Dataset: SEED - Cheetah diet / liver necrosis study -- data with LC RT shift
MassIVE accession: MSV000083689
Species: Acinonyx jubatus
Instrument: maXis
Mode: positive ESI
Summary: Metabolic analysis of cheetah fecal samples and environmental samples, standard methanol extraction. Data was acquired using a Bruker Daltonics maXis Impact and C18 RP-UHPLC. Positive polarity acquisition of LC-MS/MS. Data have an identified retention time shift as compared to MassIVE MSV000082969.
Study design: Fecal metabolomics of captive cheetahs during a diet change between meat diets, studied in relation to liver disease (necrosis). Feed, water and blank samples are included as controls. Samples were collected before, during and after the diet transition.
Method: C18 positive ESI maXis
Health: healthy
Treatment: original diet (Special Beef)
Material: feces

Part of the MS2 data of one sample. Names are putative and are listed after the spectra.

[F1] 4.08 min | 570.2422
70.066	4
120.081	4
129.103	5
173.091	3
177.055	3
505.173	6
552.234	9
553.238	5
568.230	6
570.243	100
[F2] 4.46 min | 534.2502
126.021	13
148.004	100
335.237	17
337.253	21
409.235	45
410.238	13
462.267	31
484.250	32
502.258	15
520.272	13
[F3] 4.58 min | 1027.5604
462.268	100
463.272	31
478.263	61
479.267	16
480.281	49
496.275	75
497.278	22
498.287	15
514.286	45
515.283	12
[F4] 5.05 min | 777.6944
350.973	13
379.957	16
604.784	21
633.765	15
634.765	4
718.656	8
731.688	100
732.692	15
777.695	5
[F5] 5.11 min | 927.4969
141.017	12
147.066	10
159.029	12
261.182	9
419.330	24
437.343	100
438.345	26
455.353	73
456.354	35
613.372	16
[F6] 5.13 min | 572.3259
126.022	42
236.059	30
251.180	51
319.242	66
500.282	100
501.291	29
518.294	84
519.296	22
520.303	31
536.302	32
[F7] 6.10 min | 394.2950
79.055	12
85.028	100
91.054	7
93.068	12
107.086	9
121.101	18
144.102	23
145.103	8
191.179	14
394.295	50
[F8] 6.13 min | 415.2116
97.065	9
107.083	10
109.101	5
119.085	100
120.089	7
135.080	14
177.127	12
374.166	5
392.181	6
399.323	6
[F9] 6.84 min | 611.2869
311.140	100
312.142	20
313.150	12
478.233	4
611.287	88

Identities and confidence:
F1 (570.2422): Level 4: C28H30F3N7O3 | [M+H]+.
F2 (534.2502): Level 3: related to the [M+Na]+ ion of Taurocholic acid, CC(CCC(=O)NCCS(=O)(=O)O)C1CCC2C3C(O)CC4CC(O)CCC4(C)C3CC(O)C12C, with -H4 (-4.0313 Da). Ion C26H41NNaO7S+, neutral C26H41NO7S. The link is tentative.
F3 (1027.5604): The ion is C52H87N2O14S2+. Class: Steroids and steroid derivatives. Another ion of the same compound would help confirm this. Estimated probability 0.95.
F4 (777.6944): The ion is C47H94NaO6+. Class: Carboxylic acids and derivatives.
F5 (927.4969): C47H75O18+; most likely C47H74O18 as [M+H]+. No structure assigned. Class: Prenol lipids.
F6 (572.3259): Fragment formulas: 518.294 C29H44NO5S+, 500.282 C29H42NO4S+, 251.180 C19H23+, 126.022 C2H8NO3S+. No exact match. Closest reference: a known compound, CC(CCC(O)C(C)C(=O)NCCS(=O)(=O)O)C1CCC2C3C(O)CC4CC(O)CCC4(C)C3CC(O)C12C ([M+H]+ 574.3408), shifted by -2.0157 (-H2). Formula C29H49NO8S, [M+H]+. Suggests two fewer hydrogens (one more ring or double bond). The scaffold is a hypothesis.
F7 (394.2950): The ion is C23H40NO4+. Class: Fatty Acyls.
F8 (415.2116): The ion is C24H31O6+.
Ranked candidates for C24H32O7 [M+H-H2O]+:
- COCC(Cc1ccc(OC)c(OC)c1)C(COC)Cc1cc(OC)c2c(c1)OCO2: 0.30
- something else: 0.70
F9 (611.2869): Main product ions: 478.233 C27H32N3O5+, 313.150 C13H21N4O5+, 311.140 C18H19N2O3+. C35H39N4O6+; most likely C35H38N4O6 as [M+H]+. No structure assigned. Class: Tetrapyrroles and derivatives. Estimated probability 0.96.
Ranked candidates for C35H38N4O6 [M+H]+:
- C=CC1=C(C)C(C=c2[nH]c(=Cc3[nH]c(C=C4NC(=O)C(C)=C4C=C)c(C)c3CCC(=O)OC)c(CCC(=O)OC)c2C)=NC1=O: 0.30
- C=CC1=C(C)C(C=C2NC(=O)C(CCC(=O)OC)=C2C)=NC1=Cc1[nH]c(C=C2NC(=O)C(CCC(=O)OC)=C2C)c(C=C)c1C: 0.04
- C=CC1=C(C)C(=O)NC1=Cc1[nH]c(C=c2[nH]c(=CC3=NC(=O)C(C)=C3C=C)c(C)c2CCC(=O)OC)c(CCC(=O)OC)c1C: 0.03
- something else: 0.63
